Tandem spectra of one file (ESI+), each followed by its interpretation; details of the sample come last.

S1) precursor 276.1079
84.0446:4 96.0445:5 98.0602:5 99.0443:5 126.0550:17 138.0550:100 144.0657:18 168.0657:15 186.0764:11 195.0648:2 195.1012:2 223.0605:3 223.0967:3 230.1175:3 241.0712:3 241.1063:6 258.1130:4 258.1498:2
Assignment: The ion is C11H18NO7+. Likely class: Organooxygen compounds. (p = 1.00). Eluted at 1.3 min.
Peak formulas, by exact mass: m/z 84.0446 C4H6NO+ loss of C7H12O6 | m/z 96.0445 C5H6NO+ loss of C6H12O6 | m/z 98.0602 C5H8NO+ loss of C6H10O6 | m/z 99.0443 C5H7O2+ loss of C6H11NO5 | m/z 126.0550 C6H8NO2+ loss of C5H10O5 | m/z 138.0550 C7H8NO2+ loss of C4H10O5 | m/z 144.0657 C6H10NO3+ loss of C5H8O4 | m/z 168.0657 C8H10NO3+ loss of C3H8O4 | m/z 186.0764 C8H12NO4+ loss of C3H6O3

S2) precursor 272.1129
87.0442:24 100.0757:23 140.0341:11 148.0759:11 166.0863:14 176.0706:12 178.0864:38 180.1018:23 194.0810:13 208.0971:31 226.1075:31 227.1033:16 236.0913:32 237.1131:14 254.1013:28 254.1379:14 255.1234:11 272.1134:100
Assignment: C12H18NO6+; most likely C12H17NO6 as [M+H]+. No structure assigned. (p = 0.85). Eluted at 1.5 min.
Peak formulas, by exact mass: m/z 87.0442 C4H7O2+ loss of C8H11NO4 | m/z 100.0757 C5H10NO+ loss of C7H8O5 | m/z 140.0341 C6H6NO3+ loss of C6H12O3 | m/z 148.0759 C9H10NO+ loss of C3H8O5 | m/z 166.0863 C9H12NO2+ loss of C3H6O4 | m/z 176.0706 C10H10NO2+ loss of C2H8O4 | m/z 178.0864 C10H12NO2+ loss of C2H6O4 | m/z 180.1018 C10H14NO2+ loss of C2H4O4 | m/z 194.0810 C10H12NO3+ loss of C2H6O3 | m/z 208.0971 C11H14NO3+ loss of CH2O2 + H2O | m/z 226.1075 C11H16NO4+ loss of CH2O2 | m/z 236.0913 C12H14NO4+ loss of 2 H2O | m/z 272.1134 C12H18NO6+ precursor

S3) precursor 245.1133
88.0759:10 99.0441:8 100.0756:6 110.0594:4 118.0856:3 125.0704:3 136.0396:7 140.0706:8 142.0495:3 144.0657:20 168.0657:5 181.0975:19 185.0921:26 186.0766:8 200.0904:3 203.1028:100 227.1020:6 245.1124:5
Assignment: The ion is C10H17N2O5+. Likely class: Carboxylic acids and derivatives. (p = 1.00). Eluted at 1.5 min.
Peak formulas, by exact mass: m/z 88.0759 C4H10NO+ loss of C6H7NO4 | m/z 99.0441 C5H7O2+ loss of C5H10N2O3 | m/z 100.0756 C5H10NO+ loss of C5H7NO4 | m/z 136.0396 C7H6NO2+ loss of C3H11NO3 | m/z 140.0706 C7H10NO2+ loss of C3H7NO3 | m/z 144.0657 C6H10NO3+ loss of C4H7NO2 | m/z 168.0657 C8H10NO3+ loss of C2H7NO2 | m/z 181.0975 C9H13N2O2+ loss of CH2O2 + H2O | m/z 185.0921 C8H13N2O3+ loss of C2H4O2 | m/z 186.0766 C8H12NO4+ loss of C2H5NO | m/z 203.1028 C8H15N2O4+ loss of C2H2O | m/z 227.1020 C10H15N2O4+ loss of H2O | m/z 245.1124 C10H17N2O5+ precursor

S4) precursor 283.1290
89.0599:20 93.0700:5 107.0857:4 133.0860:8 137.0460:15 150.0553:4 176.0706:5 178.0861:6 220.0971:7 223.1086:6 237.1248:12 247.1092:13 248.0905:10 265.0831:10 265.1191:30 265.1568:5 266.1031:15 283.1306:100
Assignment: The ion is C13H19N2O5+. (p = 0.99). Eluted at 1.5 min.
Peak formulas, by exact mass: m/z 89.0599 C4H9O2+ loss of C9H10N2O3 | m/z 93.0700 C7H9+ loss of C6H10N2O5 | m/z 107.0857 C8H11+ loss of C5H8N2O5 | m/z 133.0860 C6H13O3+ loss of C7H6N2O2 | m/z 150.0553 C8H8NO2+ loss of C5H11NO3 | m/z 176.0706 C10H10NO2+ loss of C3H9NO3 | m/z 178.0861 C10H12NO2+ loss of C3H7NO3 | m/z 220.0971 C12H14NO3+ loss of CH5NO2 | m/z 223.1086 C11H15N2O3+ loss of C2H4O2 | m/z 265.1191 C13H17N2O4+ loss of H2O | m/z 266.1031 C13H16NO5+ loss of NH3 | m/z 283.1306 C13H19N2O5+ precursor

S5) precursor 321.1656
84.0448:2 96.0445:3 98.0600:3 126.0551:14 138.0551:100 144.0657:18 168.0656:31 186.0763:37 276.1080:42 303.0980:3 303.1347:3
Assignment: The ion is C13H25N2O7+. (p = 1.00). Eluted at 1.5 min.
Peak formulas, by exact mass: m/z 126.0551 C6H8NO2+ loss of C7H17NO5 | m/z 138.0551 C7H8NO2+ loss of C6H17NO5 | m/z 144.0657 C6H10NO3+ loss of C7H15NO4 | m/z 168.0656 C8H10NO3+ loss of C5H15NO4 | m/z 186.0763 C8H12NO4+ loss of C5H13NO3 | m/z 276.1080 C11H18NO7+ loss of C2H7N

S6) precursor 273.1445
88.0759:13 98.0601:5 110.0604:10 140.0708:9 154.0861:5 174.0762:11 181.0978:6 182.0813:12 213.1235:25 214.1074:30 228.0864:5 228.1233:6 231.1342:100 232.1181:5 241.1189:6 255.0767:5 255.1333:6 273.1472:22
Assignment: The ion is C12H21N2O5+. (p = 0.99). Eluted at 1.6 min.
Peak formulas, by exact mass: m/z 88.0759 C4H10NO+ loss of C8H11NO4 | m/z 98.0601 C5H8NO+ loss of C7H13NO4 | m/z 110.0604 C6H8NO+ loss of C6H13NO4 | m/z 140.0708 C7H10NO2+ loss of C5H11NO3 | m/z 154.0861 C8H12NO2+ loss of C4H9NO3 | m/z 174.0762 C7H12NO4+ loss of C5H9NO | m/z 181.0978 C9H13N2O2+ loss of C3H8O3 | m/z 182.0813 C9H12NO3+ loss of C3H9NO2 | m/z 213.1235 C10H17N2O3+ loss of C2H4O2 | m/z 214.1074 C10H16NO4+ loss of C2H5NO | m/z 228.0864 C10H14NO5+ loss of C2H7N | m/z 228.1233 C11H18NO4+ loss of CH3NO | m/z 231.1342 C10H19N2O4+ loss of C2H2O | m/z 232.1181 C10H18NO5+ loss of C2H3N | m/z 241.1189 C11H17N2O4+ loss of CH4O | m/z 255.1333 C12H19N2O4+ loss of H2O | m/z 273.1472 C12H21N2O5+ precursor

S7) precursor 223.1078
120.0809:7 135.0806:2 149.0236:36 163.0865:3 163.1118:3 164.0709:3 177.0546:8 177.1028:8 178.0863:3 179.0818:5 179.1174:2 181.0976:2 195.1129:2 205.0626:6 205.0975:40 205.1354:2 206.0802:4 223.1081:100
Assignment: The ion is C11H15N2O3+. (p = 1.00). Eluted at 1.6 min.
Peak formulas, by exact mass: m/z 120.0809 C8H10N+ loss of C3H5NO3 | m/z 135.0806 C9H11O+ loss of C2H4N2O2 | m/z 149.0236 C8H5O3+ loss of C3H10N2 | m/z 163.0865 C9H11N2O+ loss of C2H4O2 | m/z 164.0709 C9H10NO2+ loss of C2H5NO | m/z 177.0546 C10H9O3+ loss of CH6N2 | m/z 177.1028 C10H13N2O+ loss of CH2O2 | m/z 178.0863 C10H12NO2+ loss of CH3NO | m/z 179.0818 C9H11N2O2+ loss of C2H4O | m/z 179.1174 C10H15N2O+ loss of CO2 | m/z 181.0976 C9H13N2O2+ loss of C2H2O | m/z 195.1129 C10H15N2O2+ loss of CO | m/z 205.0975 C11H13N2O2+ loss of H2O | m/z 223.1081 C11H15N2O3+ precursor

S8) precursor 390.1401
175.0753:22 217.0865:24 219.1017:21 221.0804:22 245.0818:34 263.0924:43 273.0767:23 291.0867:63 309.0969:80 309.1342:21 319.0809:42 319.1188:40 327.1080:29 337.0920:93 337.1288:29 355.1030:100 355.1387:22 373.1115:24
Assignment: C16H24NO10+; most likely C16H20O10 as [M+NH4]+. No structure assigned. (p = 0.98). Eluted at 1.9 min.
Peak formulas, by exact mass: m/z 175.0753 C11H11O2+ | m/z 217.0865 C13H13O3+ loss of C3H11NO7 | m/z 219.1017 C13H15O3+ loss of C3H9NO7 | m/z 221.0804 C12H13O4+ loss of C4H11NO6 | m/z 245.0818 C14H13O4+ loss of C2H11NO6 | m/z 263.0924 C14H15O5+ loss of C2H9NO5 | m/z 273.0767 C15H13O5+ loss of CH11NO5 | m/z 291.0867 C15H15O6+ loss of CH9NO4 | m/z 309.0969 C15H17O7+ loss of CH7NO3 | m/z 319.0809 C16H15O7+ loss of H9NO3 | m/z 327.1080 C15H19O8+ loss of CH5NO2 | m/z 337.0920 C16H17O8+ loss of 2 H2O + NH3 | m/z 355.1030 C16H19O9+ loss of H2O + NH3

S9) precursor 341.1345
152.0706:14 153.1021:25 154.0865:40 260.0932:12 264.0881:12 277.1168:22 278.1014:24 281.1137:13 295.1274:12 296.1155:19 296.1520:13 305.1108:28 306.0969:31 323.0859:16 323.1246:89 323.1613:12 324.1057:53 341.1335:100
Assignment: The ion is C15H21N2O7+. (p = 1.00). Eluted at 1.9 min.
Peak formulas, by exact mass: m/z 152.0706 C8H10NO2+ loss of C7H11NO5 | m/z 153.1021 C8H13N2O+ loss of C7H8O6 | m/z 154.0865 C8H12NO2+ loss of C7H9NO5 | m/z 281.1137 C13H17N2O5+ loss of C2H4O2 | m/z 306.0969 C15H16NO6+ loss of H2O + NH3 | m/z 323.1246 C15H19N2O6+ loss of H2O | m/z 341.1335 C15H21N2O7+ precursor

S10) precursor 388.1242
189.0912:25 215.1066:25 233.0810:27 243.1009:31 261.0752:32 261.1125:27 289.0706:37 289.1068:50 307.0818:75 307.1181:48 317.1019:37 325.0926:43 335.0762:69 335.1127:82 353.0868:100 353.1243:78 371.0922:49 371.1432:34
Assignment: C16H22NO10+; most likely C16H18O10 as [M+NH4]+. No structure assigned. (p = 0.93). Eluted at 2.0 min.
Peak formulas, by exact mass: m/z 189.0912 C12H13O2+ loss of C4H9NO8 | m/z 215.1066 C14H15O2+ loss of C2H7NO8 | m/z 233.0810 C13H13O4+ loss of C3H9NO6 | m/z 243.1009 C15H15O3+ loss of CH7NO7 | m/z 261.0752 C14H13O5+ loss of C2H9NO5 | m/z 261.1125 C15H17O4+ loss of CH5NO6 | m/z 289.0706 C15H13O6+ loss of CH9NO4 | m/z 307.0818 C15H15O7+ loss of CH7NO3 | m/z 325.0926 C15H17O8+ loss of CH5NO2 | m/z 335.0762 C16H15O8+ loss of 2 H2O + NH3 | m/z 353.0868 C16H17O9+ loss of H2O + NH3

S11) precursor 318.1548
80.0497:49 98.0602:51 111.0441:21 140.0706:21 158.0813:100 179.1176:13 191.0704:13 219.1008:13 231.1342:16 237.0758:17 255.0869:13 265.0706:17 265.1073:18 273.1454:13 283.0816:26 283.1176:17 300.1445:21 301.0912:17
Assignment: The ion is C14H24NO7+. (p = 0.98). Eluted at 2.1 min.
Peak formulas, by exact mass: m/z 80.0497 C5H6N+ | m/z 98.0602 C5H8NO+ | m/z 111.0441 C6H7O2+ | m/z 140.0706 C7H10NO2+ loss of C7H14O5 | m/z 158.0813 C7H12NO3+ loss of C7H12O4 | m/z 191.0704 C11H11O3+ loss of C3H13NO4 | m/z 237.0758 C12H13O5+ loss of C2H11NO2 | m/z 255.0869 C12H15O6+ loss of C2H9NO | m/z 265.1073 C14H17O5+ loss of 2 H2O + NH3 | m/z 283.1176 C14H19O6+ loss of H2O + NH3 | m/z 300.1445 C14H22NO6+ loss of H2O

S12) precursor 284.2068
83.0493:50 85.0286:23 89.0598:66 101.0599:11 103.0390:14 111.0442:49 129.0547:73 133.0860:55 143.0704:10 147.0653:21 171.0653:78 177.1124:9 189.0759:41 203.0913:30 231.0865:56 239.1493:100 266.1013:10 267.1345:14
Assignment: C12H30NO6+; most likely C12H26O6 as [M+NH4]+. No structure assigned. (p = 0.91). Eluted at 2.2 min.
Peak formulas, by exact mass: m/z 83.0493 C5H7O+ | m/z 85.0286 C4H5O2+ loss of C8H25NO4 | m/z 89.0598 C4H9O2+ loss of C8H21NO4 | m/z 101.0599 C5H9O2+ loss of C7H21NO4 | m/z 103.0390 C4H7O3+ loss of C8H23NO3 | m/z 111.0442 C6H7O2+ loss of C6H23NO4 | m/z 129.0547 C6H9O3+ loss of C6H21NO3 | m/z 133.0860 C6H13O3+ loss of C6H17NO3 | m/z 143.0704 C7H11O3+ loss of C5H19NO3 | m/z 147.0653 C6H11O4+ loss of C6H19NO2 | m/z 239.1493 C10H23O6+ loss of C2H7N

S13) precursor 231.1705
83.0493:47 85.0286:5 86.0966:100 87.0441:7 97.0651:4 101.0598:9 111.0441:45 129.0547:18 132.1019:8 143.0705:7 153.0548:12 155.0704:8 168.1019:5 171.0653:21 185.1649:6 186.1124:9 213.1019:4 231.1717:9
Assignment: C11H23N2O3+; most likely C11H22N2O3 as [M+H]+. No structure assigned. (p = 0.99). Eluted at 2.3 min.
Peak formulas, by exact mass: m/z 83.0493 C5H7O+ loss of C6H16N2O2 | m/z 85.0286 C4H5O2+ loss of C7H18N2O | m/z 86.0966 C5H12N+ loss of C6H11NO3 | m/z 87.0441 C4H7O2+ loss of C7H16N2O | m/z 97.0651 C6H9O+ loss of C5H14N2O2 | m/z 101.0598 C5H9O2+ loss of C6H14N2O | m/z 111.0441 C6H7O2+ loss of C5H16N2O | m/z 129.0547 C6H9O3+ loss of C5H14N2 | m/z 132.1019 C6H14NO2+ loss of C5H9NO | m/z 143.0705 C7H11O3+ loss of C4H12N2 | m/z 168.1019 C9H14NO2+ loss of C2H9NO | m/z 185.1649 C10H21N2O+ loss of CH2O2 | m/z 186.1124 C9H16NO3+ loss of C2H7N | m/z 231.1717 C11H23N2O3+ precursor

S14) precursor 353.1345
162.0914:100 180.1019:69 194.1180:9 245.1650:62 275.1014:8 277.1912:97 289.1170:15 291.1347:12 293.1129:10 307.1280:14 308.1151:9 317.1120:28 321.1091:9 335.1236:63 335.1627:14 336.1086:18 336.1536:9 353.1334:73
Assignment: The ion is C16H21N2O7+. (p = 0.92). Eluted at 2.3 min.
Peak formulas, by exact mass: m/z 162.0914 C10H12NO+ loss of C6H9NO6 | m/z 180.1019 C10H14NO2+ loss of C6H7NO5 | m/z 194.1180 C11H16NO2+ loss of C5H5NO5 | m/z 291.1347 C15H19N2O4+ loss of CH2O3 | m/z 293.1129 C14H17N2O5+ loss of C2H4O2 | m/z 321.1091 C15H17N2O6+ loss of CH4O | m/z 335.1236 C16H19N2O6+ loss of H2O | m/z 336.1086 C16H18NO7+ loss of NH3 | m/z 353.1334 C16H21N2O7+ precursor

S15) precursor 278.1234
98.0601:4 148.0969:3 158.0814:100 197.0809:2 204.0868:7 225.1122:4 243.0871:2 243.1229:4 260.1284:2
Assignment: C11H20NO7+; most likely C11H19NO7 as [M+H]+. No structure assigned. (p = 0.96). Eluted at 2.4 min.
Peak formulas, by exact mass: m/z 158.0814 C7H12NO3+ loss of C4H8O4 | m/z 204.0868 C8H14NO5+ loss of C3H6O2

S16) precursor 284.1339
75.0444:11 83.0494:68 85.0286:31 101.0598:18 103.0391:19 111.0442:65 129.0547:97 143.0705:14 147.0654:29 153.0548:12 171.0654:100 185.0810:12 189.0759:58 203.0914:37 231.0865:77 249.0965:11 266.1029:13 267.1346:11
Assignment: C10H22NO8+; most likely C10H18O8 as [M+NH4]+. No structure assigned. (p = 1.00). Eluted at 2.5 min.
Peak formulas, by exact mass: m/z 75.0444 C3H7O2+ | m/z 83.0494 C5H7O+ | m/z 85.0286 C4H5O2+ loss of C6H17NO6 | m/z 101.0598 C5H9O2+ loss of C5H13NO6 | m/z 103.0391 C4H7O3+ loss of C6H15NO5 | m/z 111.0442 C6H7O2+ loss of C4H15NO6 | m/z 129.0547 C6H9O3+ loss of C4H13NO5 | m/z 143.0705 C7H11O3+ loss of C3H11NO5 | m/z 147.0654 C6H11O4+ loss of C4H11NO4 | m/z 153.0548 C8H9O3+ loss of C2H13NO5 | m/z 171.0654 C8H11O4+ loss of C2H11NO4 | m/z 185.0810 C9H13O4+ loss of CH9NO4 | m/z 189.0759 C8H13O5+ loss of C2H9NO3 | m/z 203.0914 C9H15O5+ loss of CH7NO3 | m/z 231.0865 C10H15O6+ loss of 2 H2O + NH3 | m/z 249.0965 C10H17O7+ loss of H2O + NH3

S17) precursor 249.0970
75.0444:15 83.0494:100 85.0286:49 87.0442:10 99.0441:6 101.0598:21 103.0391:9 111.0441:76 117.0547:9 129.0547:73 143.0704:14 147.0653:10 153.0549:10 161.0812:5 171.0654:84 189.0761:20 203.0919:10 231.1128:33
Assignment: The ion is C10H17O7+. (p = 1.00). Eluted at 2.5 min.
Peak formulas, by exact mass: m/z 75.0444 C3H7O2+ loss of C7H10O5 | m/z 83.0494 C5H7O+ loss of C5H10O6 | m/z 85.0286 C4H5O2+ loss of C6H12O5 | m/z 87.0442 C4H7O2+ loss of C6H10O5 | m/z 99.0441 C5H7O2+ loss of C5H10O5 | m/z 101.0598 C5H9O2+ loss of C5H8O5 | m/z 103.0391 C4H7O3+ loss of C6H10O4 | m/z 111.0441 C6H7O2+ loss of C4H10O5 | m/z 117.0547 C5H9O3+ loss of C5H8O4 | m/z 129.0547 C6H9O3+ loss of C4H8O4 | m/z 143.0704 C7H11O3+ loss of C3H6O4 | m/z 147.0653 C6H11O4+ loss of C4H6O3 | m/z 153.0549 C8H9O3+ loss of C2H8O4 | m/z 161.0812 C7H13O4+ loss of C3H4O3 | m/z 171.0654 C8H11O4+ loss of C2H6O3 | m/z 189.0761 C8H13O5+ loss of C2H4O2 | m/z 203.0919 C9H15O5+ loss of CH2O2

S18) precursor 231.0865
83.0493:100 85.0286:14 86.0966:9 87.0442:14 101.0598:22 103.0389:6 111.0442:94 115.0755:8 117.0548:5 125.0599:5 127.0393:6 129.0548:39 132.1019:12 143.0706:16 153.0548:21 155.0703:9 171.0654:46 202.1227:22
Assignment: The ion is C10H15O6+. (p = 1.00). Eluted at 2.5 min.
Peak formulas, by exact mass: m/z 83.0493 C5H7O+ loss of C5H8O5 | m/z 85.0286 C4H5O2+ loss of C6H10O4 | m/z 87.0442 C4H7O2+ loss of C6H8O4 | m/z 101.0598 C5H9O2+ loss of C5H6O4 | m/z 103.0389 C4H7O3+ loss of C6H8O3 | m/z 111.0442 C6H7O2+ loss of C4H8O4 | m/z 115.0755 C6H11O2+ loss of C4H4O4 | m/z 117.0548 C5H9O3+ loss of C5H6O3 | m/z 125.0599 C7H9O2+ loss of C3H6O4 | m/z 127.0393 C6H7O3+ loss of C4H8O3 | m/z 129.0548 C6H9O3+ loss of C4H6O3 | m/z 143.0706 C7H11O3+ loss of C3H4O3 | m/z 153.0548 C8H9O3+ loss of C2H6O3 | m/z 155.0703 C8H11O3+ loss of C2H4O3 | m/z 171.0654 C8H11O4+ loss of C2H4O2

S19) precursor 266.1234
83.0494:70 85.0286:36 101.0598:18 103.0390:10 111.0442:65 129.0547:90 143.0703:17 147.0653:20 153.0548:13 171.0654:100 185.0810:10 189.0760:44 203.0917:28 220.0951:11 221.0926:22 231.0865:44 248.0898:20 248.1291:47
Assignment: C10H20NO7+; most likely C10H16O7 as [M+NH4]+. No structure assigned. (p = 1.00). Eluted at 2.6 min.
Peak formulas, by exact mass: m/z 83.0494 C5H7O+ loss of C5H13NO6 | m/z 85.0286 C4H5O2+ loss of C6H15NO5 | m/z 101.0598 C5H9O2+ loss of C5H11NO5 | m/z 103.0390 C4H7O3+ loss of C6H13NO4 | m/z 111.0442 C6H7O2+ loss of C4H13NO5 | m/z 129.0547 C6H9O3+ loss of C4H11NO4 | m/z 143.0703 C7H11O3+ loss of C3H9NO4 | m/z 147.0653 C6H11O4+ loss of C4H9NO3 | m/z 153.0548 C8H9O3+ loss of C2H11NO4 | m/z 171.0654 C8H11O4+ loss of C2H9NO3 | m/z 185.0810 C9H13O4+ loss of CH7NO3 | m/z 189.0760 C8H13O5+ loss of C2H7NO2 | m/z 203.0917 C9H15O5+ loss of CH5NO2 | m/z 231.0865 C10H15O6+ loss of H2O + NH3

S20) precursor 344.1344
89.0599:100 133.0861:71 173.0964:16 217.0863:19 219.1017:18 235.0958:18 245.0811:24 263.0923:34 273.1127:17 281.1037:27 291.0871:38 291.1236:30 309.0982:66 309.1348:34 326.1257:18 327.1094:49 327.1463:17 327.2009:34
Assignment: C15H22NO8+; most likely C15H18O8 as [M+NH4]+. No structure assigned. (p = 0.99). Eluted at 2.7 min.
Peak formulas, by exact mass: m/z 89.0599 C4H9O2+ | m/z 133.0861 C6H13O3+ | m/z 173.0964 C12H13O+ loss of C3H9NO7 | m/z 217.0863 C13H13O3+ loss of C2H9NO5 | m/z 219.1017 C13H15O3+ loss of C2H7NO5 | m/z 235.0958 C13H15O4+ loss of C2H7NO4 | m/z 245.0811 C14H13O4+ loss of CH9NO4 | m/z 263.0923 C14H15O5+ loss of CH7NO3 | m/z 291.0871 C15H15O6+ loss of 2 H2O + NH3 | m/z 309.0982 C15H17O7+ loss of H2O + NH3

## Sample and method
Source given for the study: Ocean Environmental Samples
Instrument: Q Exactive
Method: Q Exactive LC-MS
Data set: 220420 PlumesBlooms EnvMetabOrbi
